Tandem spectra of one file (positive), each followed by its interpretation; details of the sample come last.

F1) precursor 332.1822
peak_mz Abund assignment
70.065 7 C4H8N+
72.081 24 C4H10N+
84.045 6 C4H6NO+
84.081 6 C5H10N+
86.097 100 C5H12N+
87.100 7
130.087 6 C6H12NO2+
132.102 47 C6H14NO2+
143.118 8 C7H15N2O+
155.082 20 C7H11N2O2+
173.092 11 C7H13N2O3+
183.077 9 C8H11N2O3+
185.165 23 C10H21N2O+
199.181 6 C11H23N2O+
201.087 5 C8H13N2O4+
203.139 7 C9H19N2O3+
213.160 7 C11H21N2O2+
221.093 6 C11H13N2O3+
Likely formula C14H25N3O6 ([M+H]+, ion C14H26N3O6+). It comes off at 0.9 min.

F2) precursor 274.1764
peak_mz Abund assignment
55.055 7 C4H7+
70.066 8 C4H8N+
72.081 100 C4H10N+
84.081 9 C5H10N+
86.097 33 C5H12N+
88.040 6 C3H6NO2+
115.087 31 C5H11N2O+
116.071 10 C5H10NO2+
118.087 14 C5H12NO2+
120.081 6 C8H10N+
129.103 28 C6H13N2O+
132.102 20 C6H14NO2+
143.082 23 C6H11N2O2+
157.097 20 C7H13N2O2+
157.134 6 C8H17N2O+
175.108 22 C7H15N2O3+ loss of C5H9NO
203.140 8 C9H19N2O3+ loss of C3H5NO
229.155 5 C11H21N2O3+ loss of CH3NO
Likely formula C12H23N3O4 ([M+H]+, ion C12H24N3O4+). It comes off at 0.9 min.

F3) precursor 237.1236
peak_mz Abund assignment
120.081 77 C8H10N+
121.084 7
166.087 100 C9H12NO2+ loss of C3H5NO
167.090 10
191.118 6 C11H15N2O+ loss of CH2O2
192.066 15 C10H10NO3+ loss of C2H7N
192.102 5 C11H14NO2+ loss of CH3NO
237.123 7 C12H17N2O3+ (precursor)
Ion formula C12H17N2O3+; adduct and structure open. Class: Carboxylic acids and derivatives. It comes off at 1.0 min.
Ranked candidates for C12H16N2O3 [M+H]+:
- 0.29 Ala-phe, CC(N)C(=O)NC(Cc1ccccc1)C(=O)O
- 0.08 2-(ethylcarbamoylamino)-3-phenylpropanoic acid, CCNC(=O)NC(Cc1ccccc1)C(=O)O
- 0.03 beta-Ala-Phe, NCCC(=O)NC(Cc1ccccc1)C(=O)O
- 0.60 something else

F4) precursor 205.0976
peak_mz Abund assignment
118.065 7 C8H8N+ loss of C3H5NO2
132.081 4 C9H10N+ loss of C2H3NO2
144.081 12 C10H10N+ loss of CH3NO2
146.060 74 C9H8NO+ loss of C2H5NO
147.064 7
159.092 8 C10H11N2+ loss of CH2O2
170.060 4 C11H8NO+ loss of H2O + NH3
188.071 100 C11H10NO2+ loss of NH3
189.074 13
Putatively Tryptophan (C11H12N2O2, [M+H]+): NC(Cc1c[nH]c2ccccc12)C(=O)O Ambiguous: O=C(O)CNCc1c[nH]c2ccccc12 fits too. (Indoles and derivatives). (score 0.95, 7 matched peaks). It comes off at 1.0 min.

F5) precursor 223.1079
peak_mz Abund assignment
86.097 7 C5H12N+
113.964 11
120.081 100 C8H10N+
121.084 6
134.060 16 C8H8NO+ loss of C3H7NO2
136.076 7
141.959 8
155.975 18
156.983 8
159.969 7
161.108 6
165.055 33 C9H9O3+ loss of C2H6N2
166.086 62 C9H12NO2+ loss of C2H3NO
177.103 21 C10H13N2O+ loss of CH2O2
177.957 9
200.973 13
207.113 20
223.108 8 C11H15N2O3+ (precursor)
Level 3: C11H14N2O3 | [M+H]+ | Glycyl-L-phenylalanine or isomer | NCC(=O)NC(Cc1ccccc1)C(=O)O. Belongs to Organic acids and derivatives / Carboxylic acids and derivatives. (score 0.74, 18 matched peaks). It comes off at 1.0 min.

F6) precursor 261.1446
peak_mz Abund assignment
84.045 26 C4H6NO+
86.097 100 C5H12N+
87.100 4
130.050 13 C5H8NO3+
132.102 64 C6H14NO2+
133.106 5
188.071 4
198.113 14 C10H16NO3+ loss of CH5NO2
244.118 12 C11H18NO5+ loss of NH3
261.145 12 C11H21N2O5+ (precursor)
[M+H]+ of gamma-Glutamylleucine (C11H20N2O5); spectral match. CC(C)CC(N=C(O)CCC(N)C(=O)O)C(=O)O Stereochemistry is not determined. Class: Organic acids and derivatives / Carboxylic acids and derivatives. It comes off at 1.1 min.

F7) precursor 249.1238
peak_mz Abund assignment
56.050 22 C3H6N+
72.081 18 C4H10N+
84.081 12 C5H10N+
86.097 28 C5H12N+
102.055 33 C4H8NO2+
104.053 22
120.081 85 C8H10N+
144.081 37 C10H10N+
158.097 62 C11H12N+ loss of C2H5NO3
168.081 17 C12H10N+ loss of CH7NO3
172.076 38 C11H10NO+ loss of C2H7NO2
188.071 14 C11H10NO2+ loss of C2H7NO
214.087 42 C13H12NO2+ loss of H2O + NH3
226.964 15
231.113 37 C13H15N2O2+ loss of H2O
232.097 100 C13H14NO3+ loss of NH3
233.101 15
249.122 28 C13H17N2O3+ (precursor)
Ion formula C13H17N2O3+; adduct and structure open. It comes off at 1.4 min.

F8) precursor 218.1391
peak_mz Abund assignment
72.081 100 C4H10N+
74.060 19 C3H8NO+
84.081 29 C5H10N+
85.065 28 C5H9O+
86.097 24 C5H12N+
87.044 10 C4H7O2+
90.055 24 C3H8NO2+
101.060 11 C5H9O2+
102.091 30 C5H12NO+
119.086 11 C9H11+ loss of CH9NO4
134.045 11 C4H8NO4+ loss of C6H12
138.055 11 C7H8NO2+ loss of C3H12O2
146.060 10
148.097 44 C6H14NO3+ loss of C4H6O
156.102 15 C8H14NO2+ loss of C2H6O2
172.097 12 C8H14NO3+ loss of C2H6O
172.133 45 C9H18NO2+ loss of CH2O2
176.972 13
Ion formula C10H20NO4+; adduct and structure open. Class: Carboxylic acids and derivatives. It comes off at 1.4 min.

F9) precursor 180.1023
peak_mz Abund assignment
108.045 10 C6H6NO+ loss of C4H8O
111.969 20
120.081 100 C8H10N+ phenylalanine immonium
121.065 7 C8H9O+ loss of C2H5NO
121.084 9
129.979 4
134.060 5 C8H8NO+ loss of C2H6O
152.071 4 C8H10NO2+ loss of C2H4
157.974 4
180.102 7 C10H14NO2+ (precursor)
Methyl l-phenylalaninate, COC(=O)C(N)Cc1ccccc1; C10H13NO2, [M+H]+. No standard was run. Class: Carboxylic acids and derivatives. It comes off at 1.5 min.
Ranked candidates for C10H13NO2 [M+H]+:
- 0.97 Methyl l-phenylalaninate, COC(=O)C(N)Cc1ccccc1
- 0.03 something else

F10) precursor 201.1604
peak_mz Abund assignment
72.081 12 C4H10N+
86.097 82 C5H12N+
97.029 12
113.964 15
114.092 21 C6H12NO+ loss of C4H9NO
115.980 13
128.107 54 C7H14NO+ loss of C3H7NO
131.118 19 C6H15N2O+ loss of C4H6O
131.975 38
132.970 14
142.123 31 C8H16NO+ loss of C2H5NO
145.134 100 C7H17N2O+ loss of C3H4O
149.985 16
155.975 11
159.149 36 C8H19N2O+ loss of C2H2O
159.970 17
177.980 10
201.160 35 C10H21N2O2+ (precursor)
[M+H]+ of C10H20N2O2; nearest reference CCC(=O)NCCCCCNC(C)=O, or a close isomer. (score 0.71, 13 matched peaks). It comes off at 1.5 min.

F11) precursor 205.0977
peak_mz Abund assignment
60.045 13
90.977 7
102.055 7
116.053 10
118.066 9 C8H8N+ loss of C3H5NO2
128.951 6
135.946 8
138.055 6
143.086 6
144.081 19 C10H10N+ loss of CH3NO2
146.060 83 C9H8NO+ loss of C2H5NO
147.064 9
147.081 11
159.092 9 C10H11N2+ loss of CH2O2
163.941 7
178.050 12
188.071 100 C11H10NO2+ loss of NH3
189.075 9
Tentative: Tryptophan (C11H12N2O2, [M+H]+), NC(Cc1c[nH]c2ccccc12)C(=O)O, or a close isomer. The isomer O=C(O)CNCc1c[nH]c2ccccc12 fits about as well. (Organoheterocyclic compounds > Indoles and derivatives). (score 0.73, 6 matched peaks). It comes off at 1.5 min.

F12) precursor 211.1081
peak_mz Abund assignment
69.070 9 C5H9+
70.066 18 C4H8N+
72.081 78 C4H10N+
86.097 14 C5H12N+
89.060 9 C4H9O2+
96.044 60 C5H6NO+
120.081 19 C8H10N+ loss of C2H5NO3
122.024 12 C6H4NO2+ loss of C4H11NO
122.097 100 C8H12N+ loss of C2H3NO3
139.123 23 C8H15N2+ loss of C2O3
150.092 28 C9H12NO+ loss of CH3NO2
152.034 36 C7H6NO3+ loss of C3H9N
154.061 9
166.086 8 C9H12NO2+ loss of CH3NO
167.118 21 C9H15N2O+ loss of CO2
175.087 12 C10H11N2O+ loss of 2 H2O
194.082 19 C10H12NO3+ loss of NH3
211.108 49 C10H15N2O3+ (precursor)
Likely formula C10H14N2O3 ([M+H]+, ion C10H15N2O3+). It comes off at 1.6 min.
Ranked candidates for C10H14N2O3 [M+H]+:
- 0.12 NCCCCn1c(C=O)ccc1C(=O)O (in silico)
- 0.88 something else

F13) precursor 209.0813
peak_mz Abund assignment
96.045 11
103.054 6 C8H7+
123.044 21 C7H7O2+ loss of C4H6O2
131.049 41 C9H7O+ loss of C2H6O3
147.044 9 C9H7O2+ loss of C2H6O2
149.060 100 C9H9O2+ loss of C2H4O2
150.063 11
191.071 5 C11H11O3+ loss of H2O
Ion formula C11H13O4+; adduct and structure open. It comes off at 1.6 min.

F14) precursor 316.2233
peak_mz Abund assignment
70.065 13 C4H8N+
86.097 100 C5H12N+
116.071 22 C5H10NO2+
173.129 14 C8H17N2O2+
199.181 27 C11H23N2O+
203.140 8 C9H19N2O3+
227.176 9 C12H23N2O2+ loss of C3H7NO2
Likely formula C15H29N3O4 ([M+H]+, ion C15H30N3O4+). It comes off at 1.6 min.

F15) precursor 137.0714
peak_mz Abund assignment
55.935 7
67.055 7 C5H7+ loss of C2H2N2O
72.937 5
81.070 8 C6H9+ loss of CN2O
91.054 21
93.070 8
95.049 5 C6H7O+ loss of CH2N2
95.060 41 C5H7N2+ loss of C2H2O
96.044 21 C5H6NO+ loss of C2H3N
109.065 8
110.060 17 C6H8NO+ loss of HCN
110.097 7
113.964 7
120.045 5 C7H6NO+ loss of NH3
121.065 10
124.040 8
128.951 16
137.071 100 C7H9N2O+ (precursor)
Ion formula C7H9N2O+; adduct and structure open. It comes off at 1.7 min.

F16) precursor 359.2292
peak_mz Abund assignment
70.066 28 C4H8N+
72.081 54 C4H10N+
84.045 9 C4H6NO+
86.097 100 C5H12N+
110.072 7 C5H8N3+
116.071 22 C5H10NO2+
118.087 35 C5H12NO2+
129.066 20 C5H9N2O2+
129.103 12 C6H13N2O+
185.165 13 C10H21N2O+
196.145 34 C10H18N3O+
197.129 32 C10H17N2O2+
199.181 17 C11H23N2O+
200.129 11 C10H18NO3+
214.156 13 C10H20N3O2+
215.139 7 C10H19N2O3+
224.140 9 C11H18N3O2+
341.218 11
Likely formula C16H30N4O5 ([M+H]+, ion C16H31N4O5+). It comes off at 1.7 min.
Ranked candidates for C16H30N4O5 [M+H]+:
- 0.12 Gln-Leu-Val, CC(C)CC(NC(=O)C(N)CCC(N)=O)C(=O)NC(C(=O)O)C(C)C
- 0.08 Gln-Ile-Val, CCC(C)C(NC(=O)C(N)CCC(N)=O)C(=O)NC(C(=O)O)C(C)C
- 0.80 something else

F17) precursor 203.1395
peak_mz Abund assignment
60.045 26 C2H6NO+
75.056 21 C2H7N2O+
84.045 13 C4H6NO+
86.097 100 C5H12N+
97.029 11 C5H5O2+
109.065 6 C7H9O+ loss of C2H10N2O2
126.055 26 C6H8NO2+ loss of C3H11NO
127.040 8
132.102 8 C6H14NO2+ loss of C3H5NO
138.055 28
143.118 95 C7H15N2O+ loss of C2H4O2
144.066 9 C6H10NO3+ loss of C3H9N
144.122 7
146.060 24
146.118 54 C7H16NO2+ loss of C2H3NO
186.077 6
187.087 14
188.071 34
Likely formula C9H18N2O3 ([M+H]+, ion C9H19N2O3+). Class: Carboxylic acids and derivatives. It comes off at 1.7 min.
Ranked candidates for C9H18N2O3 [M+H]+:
- 0.13 methyl (2S)-2-[(2-aminoacetyl)amino]-4-methylpentanoate, COC(=O)C(CC(C)C)NC(=O)CN
- 0.06 methyl (2S,3S)-2-[(2-aminoacetyl)amino]-3-methylpentanoate, CCC(C)C(NC(=O)CN)C(=O)OC
- 0.81 something else

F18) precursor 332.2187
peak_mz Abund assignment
56.050 6 C3H6N+
70.065 13 C4H8N+
72.081 11 C4H10N+
74.060 7 C3H8NO+
84.045 6 C4H6NO+
84.081 12 C5H10N+
86.097 30 C5H12N+
101.071 13 C4H9N2O+
105.070 5 C8H9+
116.071 7 C5H10NO2+
143.118 8 C7H15N2O+
187.086 5
187.145 100 C9H19N2O2+
204.951 6
215.139 21 C10H19N2O3+
221.767 5
286.241 5
312.317 5
Likely formula C15H29N3O5 ([M+H]+, ion C15H30N3O5+). It comes off at 1.8 min.
Ranked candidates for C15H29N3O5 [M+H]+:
- 0.16 Thr-Leu-Val, CC(C)CC(NC(=O)C(N)C(C)O)C(=O)NC(C(=O)O)C(C)C
- 0.11 Thr-Ile-Val, CCC(C)C(NC(=O)C(N)C(C)O)C(=O)NC(C(=O)O)C(C)C
- 0.73 something else

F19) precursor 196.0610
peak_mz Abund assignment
72.081 5
89.060 8
108.045 7 C6H6NO+ loss of C3H4O3
134.097 4
136.040 63 C7H6NO2+ loss of C2H4O2
137.043 4
152.071 7 C8H10NO2+ loss of CO2
154.050 9 C7H8NO3+ loss of C2H2O
178.050 100 C9H8NO3+ loss of H2O
179.054 11
196.061 71 C9H10NO4+ (precursor)
Neutral formula C9H9NO4 ([M+H]+); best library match N-Acetyl Mesalazine, SMILES CC(=O)Nc1ccc(O)c(C(=O)O)c1. Isomers are not excluded. Class: Benzene and substituted derivatives. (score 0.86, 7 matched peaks). It comes off at 1.8 min.

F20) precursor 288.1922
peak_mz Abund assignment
72.081 10 C4H10N+
75.056 13 C2H7N2O+
86.097 30 C5H12N+
118.087 8 C5H12NO2+
130.087 7 C6H12NO2+
143.118 100 C7H15N2O+
144.122 9
171.113 16 C8H15N2O2+
Likely formula C13H25N3O4 ([M+H]+, ion C13H26N3O4+). It comes off at 1.9 min.
Ranked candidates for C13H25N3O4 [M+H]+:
- 0.21 Gly-Ile-Val, CCC(C)C(NC(=O)CN)C(=O)NC(C(=O)O)C(C)C
- 0.10 Gly-Leu-Val, CC(C)CC(NC(=O)CN)C(=O)NC(C(=O)O)C(C)C
- 0.69 something else

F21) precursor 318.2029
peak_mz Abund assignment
60.045 10 C2H6NO+
70.066 7 C4H8N+
72.081 10 C4H10N+
84.081 9 C5H10N+
86.097 38 C5H12N+
87.055 11 C3H7N2O+
120.081 4 C8H10N+
128.108 6 C7H14NO+
130.066 5 C9H8N+
132.102 9 C6H14NO2+
143.118 4 C7H15N2O+
173.129 100 C8H17N2O2+
174.132 6
188.071 5
189.124 9 C8H17N2O3+
201.124 21 C9H17N2O3+
225.160 9 C12H21N2O2+ loss of C2H7NO3
254.151 7 C12H20N3O3+ loss of C2H8O2
Likely formula C14H27N3O5 ([M+H]+, ion C14H28N3O5+). Class: Carboxylic acids and derivatives. It comes off at 1.9 min.
Ranked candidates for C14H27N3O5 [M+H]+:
- 0.35 Ser-Ile-Val, CCC(C)C(NC(=O)C(N)CO)C(=O)NC(C(=O)O)C(C)C
- 0.11 Ser-Leu-Val, CC(C)CC(NC(=O)C(N)CO)C(=O)NC(C(=O)O)C(C)C
- 0.54 something else

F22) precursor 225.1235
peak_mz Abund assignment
84.045 46 C4H6NO+
86.097 100 C5H12N+
87.100 6
89.042 5
100.112 12 C6H14N+
110.060 5 C6H8NO+
112.040 4 C5H6NO2+
129.066 8 C5H9N2O2+ loss of C6H8O
141.066 6 C6H9N2O2+ loss of C5H8O
152.071 5 C8H10NO2+ loss of C3H7NO
180.066 7 C9H10NO3+ loss of C2H7N
197.129 39 C10H17N2O2+ loss of CO
207.077 4
208.061 11
208.097 5 C11H14NO3+ loss of NH3
209.165 4
210.040 5
225.123 11 C11H17N2O3+ (precursor)
Ion formula C11H17N2O3+; adduct and structure open. It comes off at 2.1 min.
Ranked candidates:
- 0.14 Pyroglutamylleucine, CC(C)CC(NC(=O)C1CCC(=O)N1)C(=O)O as [M+H-H2O]+
- 0.13 CC(C)CC1NC(=O)C(CCC(=O)O)NC1=O as [M+H-H2O]+
- 0.03 CC(C)CC1NC(=O)C2CC(=O)CN2C1=O as [M+H]+ (in silico)
- 0.70 something else

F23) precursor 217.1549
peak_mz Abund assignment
72.081 41 C4H10N+
86.097 68 C5H12N+
87.100 5
144.081 5
146.118 100 C7H16NO2+ loss of C3H5NO
147.121 5
157.134 11 C8H17N2O+ loss of C2H4O2
160.076 7
217.155 5 C10H21N2O3+ (precursor)
Likely formula C10H20N2O3 ([M+H]+, ion C10H21N2O3+). Class: Carboxylic acids and derivatives. It comes off at 2.1 min.
Ranked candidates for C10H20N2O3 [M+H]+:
- 0.17 Valylvaline, CC(C)C(N)C(=O)NC(C(=O)O)C(C)C
- 0.83 something else

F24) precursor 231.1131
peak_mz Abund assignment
72.081 33
74.024 6 C2H4NO2+
86.097 38
130.066 14 C9H8N+
132.102 9
144.081 15 C10H10N+ loss of C3H5NO2
146.060 11 C9H8NO+ loss of C4H7NO
154.065 6 C11H8N+ loss of C2H7NO2
158.097 100 C11H12N+ loss of C2H3NO2
159.100 11
168.081 14 C12H10N+ loss of CH5NO2
188.071 29 C11H10NO2+ loss of C2H5N
214.087 30 C13H12NO2+ loss of NH3
215.090 4
231.113 20 C13H15N2O2+ (precursor)
Formula C13H14N2O2, ion [M+H]+. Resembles Tetrahydroharman-3-carboxylic acid (CC1NC(C(=O)O)Cc2c1[nH]c1ccccc21) but not peak for peak; possibly an isomer. Belongs to Alkaloids and derivatives / Harmala alkaloids. It comes off at 2.1 min.

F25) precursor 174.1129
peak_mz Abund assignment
57.034 11 C3H5O+
57.070 10 C4H9+
72.081 100 C4H10N+
85.065 5 C5H9O+ loss of C3H7NO2
90.055 21 C3H8NO2+ loss of C5H8O
100.112 5 C6H14N+ loss of C2H2O3
118.087 43 C5H12NO2+ loss of C3H4O
125.003 6
128.107 9 C7H14NO+ loss of CH2O2
Likely formula C8H15NO3 ([M+H]+, ion C8H16NO3+). Class: Carboxylic acids and derivatives. It comes off at 2.2 min.

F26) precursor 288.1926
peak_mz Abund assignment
70.065 16 C4H8N+
72.081 100 C4H10N+
74.097 9 C4H12N+
84.081 20 C5H10N+
86.097 68 C5H12N+
90.091 6 C4H12NO+
116.071 14 C5H10NO2+
120.081 11 C8H10N+
129.102 35 C6H13N2O+
130.066 7 C9H8N+
130.087 5 C6H12NO2+
130.123 20 C7H16NO+
132.102 31 C6H14NO2+
143.118 23 C7H15N2O+
157.097 19 C7H13N2O2+
171.113 5 C8H15N2O2+
189.124 24 C8H17N2O3+ loss of C5H9NO
243.171 7 C12H23N2O3+ loss of CH3NO
Likely formula C13H25N3O4 ([M+H]+, ion C13H26N3O4+). It comes off at 2.2 min.
Ranked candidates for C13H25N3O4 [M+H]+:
- 0.36 Val-Gly-Ile, CCC(C)C(NC(=O)CNC(=O)C(N)C(C)C)C(=O)O
- 0.09 Val-Gly-Leu, CC(C)CC(NC(=O)CNC(=O)C(N)C(C)C)C(=O)O
- 0.55 something else

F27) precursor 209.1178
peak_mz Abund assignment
71.049 17 C4H7O+
79.054 18 C6H7+
93.070 23 C7H9+
105.070 16 C8H9+
107.086 29 C8H11+
121.065 19 C8H9O+ loss of C4H8O2
121.102 22 C9H13+ loss of C3H4O3
131.086 68 C10H11+ loss of C2H6O3
145.101 51 C11H13+ loss of CH2O2 + H2O
149.060 18 C9H9O2+ loss of C3H8O
149.096 100 C10H13O+ loss of C2H4O2
150.092 81
163.112 41 C11H15O+ loss of CH2O2
165.091 25 C10H13O2+ loss of C2H4O
167.107 18 C10H15O2+ loss of C2H2O
168.102 34
191.107 56 C12H15O2+ loss of H2O
209.118 53 C12H17O3+ (precursor)
Ion formula C12H17O3+; adduct and structure open. It comes off at 2.3 min.

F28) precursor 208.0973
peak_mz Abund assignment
73.065 5
84.960 9
120.081 100 C8H10N+ loss of C3H4O3
121.084 8
124.076 10
131.086 5
149.096 5
162.091 14 C10H12NO+ loss of CH2O2
166.087 33 C9H12NO2+ loss of C2H2O
Level 3: C11H13NO3 | [M+H]+ | N-acetylphenylalanine or isomer | CC(=O)NC(Cc1ccccc1)C(=O)O. Compound class: Organic acids and derivatives > Carboxylic acids and derivatives. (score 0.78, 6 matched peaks). It comes off at 2.7 min.

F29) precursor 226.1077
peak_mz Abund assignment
80.050 4 C5H6N+
100.112 30
124.076 7 C7H10NO+
150.092 91 C9H12NO+ loss of C2H4O3
151.095 7
166.086 100 C9H12NO2+ loss of C2H4O2
167.090 11
180.102 10 C10H14NO2+ loss of CH2O2
184.097 9 C9H14NO3+ loss of C2H2O
190.087 5 C11H12NO2+ loss of 2 H2O
208.097 4 C11H14NO3+ loss of H2O
209.108 4
209.165 11
226.108 9 C11H16NO4+ (precursor)
Likely formula C11H15NO4 ([M+H]+, ion C11H16NO4+). It comes off at 2.8 min.
Ranked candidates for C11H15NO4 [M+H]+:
- 0.12 O=C(O)CCCCn1cccc1C(=O)CO (in silico)
- 0.88 something else

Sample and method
Sample origin: Homo sapiens
Mass spectrometer: Q Exactive
Preparation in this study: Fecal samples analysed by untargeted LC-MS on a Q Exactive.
Clinical group: inflammatory bowel disease
Material: feces
Study: IBD Stool Samples Metabolomics
